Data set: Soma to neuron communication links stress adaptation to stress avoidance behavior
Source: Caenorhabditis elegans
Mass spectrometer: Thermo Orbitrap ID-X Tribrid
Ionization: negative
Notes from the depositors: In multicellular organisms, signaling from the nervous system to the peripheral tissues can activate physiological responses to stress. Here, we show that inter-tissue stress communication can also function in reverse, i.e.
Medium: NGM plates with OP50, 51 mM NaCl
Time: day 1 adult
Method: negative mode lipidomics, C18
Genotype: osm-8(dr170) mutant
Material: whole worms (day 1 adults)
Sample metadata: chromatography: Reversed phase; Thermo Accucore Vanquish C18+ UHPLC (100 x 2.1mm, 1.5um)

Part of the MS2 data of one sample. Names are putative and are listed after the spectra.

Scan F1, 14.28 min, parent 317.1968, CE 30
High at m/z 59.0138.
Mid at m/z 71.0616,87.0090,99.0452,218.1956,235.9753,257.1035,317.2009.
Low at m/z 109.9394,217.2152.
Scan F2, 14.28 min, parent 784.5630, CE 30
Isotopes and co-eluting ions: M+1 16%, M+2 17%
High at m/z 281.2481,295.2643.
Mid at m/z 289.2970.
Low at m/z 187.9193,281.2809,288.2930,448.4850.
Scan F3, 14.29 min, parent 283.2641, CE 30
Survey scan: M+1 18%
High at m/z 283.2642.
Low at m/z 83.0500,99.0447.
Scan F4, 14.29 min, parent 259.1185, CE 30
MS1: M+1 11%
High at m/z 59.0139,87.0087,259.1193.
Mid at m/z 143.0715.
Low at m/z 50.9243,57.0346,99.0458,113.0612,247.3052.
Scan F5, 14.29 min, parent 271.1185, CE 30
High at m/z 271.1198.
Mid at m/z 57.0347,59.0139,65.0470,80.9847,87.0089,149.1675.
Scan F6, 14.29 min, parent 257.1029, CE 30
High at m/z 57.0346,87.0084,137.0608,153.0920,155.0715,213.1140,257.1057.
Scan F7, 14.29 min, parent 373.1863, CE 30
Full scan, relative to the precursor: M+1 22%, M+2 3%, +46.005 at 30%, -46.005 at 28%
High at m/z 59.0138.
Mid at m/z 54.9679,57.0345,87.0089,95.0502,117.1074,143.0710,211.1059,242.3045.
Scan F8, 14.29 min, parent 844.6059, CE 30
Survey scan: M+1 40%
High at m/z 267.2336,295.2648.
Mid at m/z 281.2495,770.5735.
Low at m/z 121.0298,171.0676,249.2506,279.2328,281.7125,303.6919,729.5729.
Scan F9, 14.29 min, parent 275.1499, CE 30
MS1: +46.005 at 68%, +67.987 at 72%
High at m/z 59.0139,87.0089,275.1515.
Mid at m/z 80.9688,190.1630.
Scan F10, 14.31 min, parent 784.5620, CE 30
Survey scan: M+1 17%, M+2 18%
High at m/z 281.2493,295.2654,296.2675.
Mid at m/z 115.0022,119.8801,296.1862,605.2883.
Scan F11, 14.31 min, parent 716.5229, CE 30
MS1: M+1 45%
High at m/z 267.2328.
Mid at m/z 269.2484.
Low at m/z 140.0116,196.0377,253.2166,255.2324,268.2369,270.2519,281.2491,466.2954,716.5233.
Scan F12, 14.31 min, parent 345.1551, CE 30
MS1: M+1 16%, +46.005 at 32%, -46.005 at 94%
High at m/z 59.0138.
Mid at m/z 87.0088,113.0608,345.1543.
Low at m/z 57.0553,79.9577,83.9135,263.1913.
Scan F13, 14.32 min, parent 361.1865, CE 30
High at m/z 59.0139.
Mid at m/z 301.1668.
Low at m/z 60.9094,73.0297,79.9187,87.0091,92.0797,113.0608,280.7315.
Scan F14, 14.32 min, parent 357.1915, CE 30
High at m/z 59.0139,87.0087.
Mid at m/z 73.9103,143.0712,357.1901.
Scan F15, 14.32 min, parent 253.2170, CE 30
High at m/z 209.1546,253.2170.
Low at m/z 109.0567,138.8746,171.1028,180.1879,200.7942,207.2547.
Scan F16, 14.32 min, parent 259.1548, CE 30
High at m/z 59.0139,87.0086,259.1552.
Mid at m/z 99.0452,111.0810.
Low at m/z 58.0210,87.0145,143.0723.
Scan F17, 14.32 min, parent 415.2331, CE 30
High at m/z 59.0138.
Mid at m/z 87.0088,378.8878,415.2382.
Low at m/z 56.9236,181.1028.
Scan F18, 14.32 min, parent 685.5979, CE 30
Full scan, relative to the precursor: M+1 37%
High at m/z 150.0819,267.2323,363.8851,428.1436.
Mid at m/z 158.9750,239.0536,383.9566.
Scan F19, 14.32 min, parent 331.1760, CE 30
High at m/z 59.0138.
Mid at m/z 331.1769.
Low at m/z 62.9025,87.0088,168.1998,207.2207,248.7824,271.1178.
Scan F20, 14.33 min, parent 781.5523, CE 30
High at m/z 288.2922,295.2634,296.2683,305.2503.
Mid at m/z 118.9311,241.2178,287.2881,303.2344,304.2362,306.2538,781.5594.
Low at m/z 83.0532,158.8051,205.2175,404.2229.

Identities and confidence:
F1 (317.1968): Ion formula C16H29O6-; adduct and structure open. This ion alone may not settle the call. (p = 0.93).
Peak assignments: 99.0452: C5H7O2-; 87.0090: C3H3O3-; 59.0138: C2H3O2-
F2 (784.5630): No confident match or formula.
F3 (283.2641): Ion formula C18H35O2-; adduct and structure open. Possibly formed in the source. (p = 1.00).
Peak assignments: 283.2642: precursor; 99.0447: C5H7O2-; 83.0500: C5H7O-
F4 (259.1185): Ion formula C12H19O6-; adduct and structure open. (p = 1.00).
Peak assignments: 259.1193: precursor; 143.0715: C7H11O3-; 113.0612: C6H9O2-; 99.0458: C5H7O2-; 87.0087: C3H3O3-; 59.0139: C2H3O2-; 57.0346: C3H5O-
F5 (271.1185): Ion formula C13H19O6-; adduct and structure open.
Peak assignments: 271.1198: precursor; 87.0089: C3H3O3-; 59.0139: C2H3O2-; 57.0347: C3H5O-
F6 (257.1029): Ion formula C12H17O6-; adduct and structure open.
Peak assignments: 257.1057: precursor; 213.1140: C11H17O4- (loss of CO2); 155.0715: C8H11O3-; 153.0920: C9H13O2-; 137.0608: C8H9O2-; 87.0084: C3H3O3-; 57.0346: C3H5O-
F7 (373.1863): Ion formula C18H29O8-; adduct and structure open.
Peak assignments: 143.0710: C7H11O3-; 95.0502: C6H7O-; 87.0089: C3H3O3-; 59.0138: C2H3O2-; 57.0345: C3H5O-
F8 (844.6059): phosphatidylcholine; PC 36:2; C44H84NO8P; [M+CH3COO]-.
Peak assignments: 295.2648: C19H35O2-; 281.2495: C18H33O2-; 279.2328: C18H31O2-; 267.2336: C17H31O2-; 121.0298: C7H5O2-
F9 (275.1499): Ion formula C13H23O6-; adduct and structure open. (p = 0.93).
Peak assignments: 275.1515: precursor; 87.0089: C3H3O3-; 59.0139: C2H3O2-
F10 (784.5620): Unassigned.
F11 (716.5229): phosphatidylethanolamine; PE 17:0_17:1; C39H76NO8P; [M-H]-.
Peak assignments: 716.5233: precursor; 269.2484: C17H33O2-; 267.2328: C17H31O2-
F12 (345.1551): Ion formula C16H25O8-; adduct and structure open.
Peak assignments: 345.1543: precursor; 113.0608: C6H9O2-; 87.0088: C3H3O3-; 59.0138: C2H3O2-
F13 (361.1865): Ion formula C17H29O8-; adduct and structure open. (p = 0.99).
Peak assignments: 113.0608: C6H9O2-; 87.0091: C3H3O3-; 73.0297: C3H5O2-; 59.0139: C2H3O2-
F14 (357.1915): Ion formula C18H29O7-; adduct and structure open. (p = 0.91).
Peak assignments: 357.1901: precursor; 143.0712: C7H11O3-; 87.0087: C3H3O3-; 59.0139: C2H3O2-
F15 (253.2170): Ion formula C16H29O2-; adduct and structure open. Possibly formed in the source.
Peak assignments: 253.2170: precursor; 209.1546: C13H21O2- (loss of C3H8)
F16 (259.1548): Ion formula C13H23O5-; adduct and structure open.
Peak assignments: 259.1552: precursor; 143.0723: C7H11O3-; 111.0810: C7H11O-; 99.0452: C5H7O2-; 87.0086: C3H3O3-; 59.0139: C2H3O2-
F17 (415.2331): Ion formula C21H35O8-; adduct and structure open.
Peak assignments: 415.2382: precursor; 181.1028: C14H13-; 87.0088: C3H3O3-; 59.0138: C2H3O2-
F18 (685.5979): Not annotated.
F19 (331.1760): Ion formula C16H27O7-; adduct and structure open. (p = 0.98).
Peak assignments: 331.1769: precursor; 271.1178: C13H19O6- (loss of C3H8O); 87.0088: C3H3O3-; 59.0138: C2H3O2-
F20 (781.5523): No confident match or formula.
